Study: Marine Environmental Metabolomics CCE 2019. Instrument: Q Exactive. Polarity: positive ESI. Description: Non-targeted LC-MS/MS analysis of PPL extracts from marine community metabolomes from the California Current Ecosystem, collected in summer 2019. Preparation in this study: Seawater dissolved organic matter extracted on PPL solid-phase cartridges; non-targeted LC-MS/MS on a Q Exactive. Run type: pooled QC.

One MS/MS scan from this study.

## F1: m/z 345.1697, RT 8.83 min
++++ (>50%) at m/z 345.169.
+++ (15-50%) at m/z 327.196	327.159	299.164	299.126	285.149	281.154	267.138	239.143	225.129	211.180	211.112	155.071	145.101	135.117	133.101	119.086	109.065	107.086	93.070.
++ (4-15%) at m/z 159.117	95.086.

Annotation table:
F1 (345.1697): Composition C20H25O5+; not identified further.
Peak assignments: 93.070 C7H9+; 95.086 C7H11+; 107.086 C8H11+; 109.065 C7H9O+; 119.086 C9H11+; 133.101 C10H13+; 135.117 C10H15+; 155.071 C8H11O3+; 159.117 C12H15+; 211.112 C15H15O+; 225.129 C16H17O+; 239.143 C17H19O+; 281.154 C19H21O2+ loss of CH2O2 + H2O; 285.149 C18H21O3+ loss of C2H4O2; 345.169 C20H25O5+ (precursor)
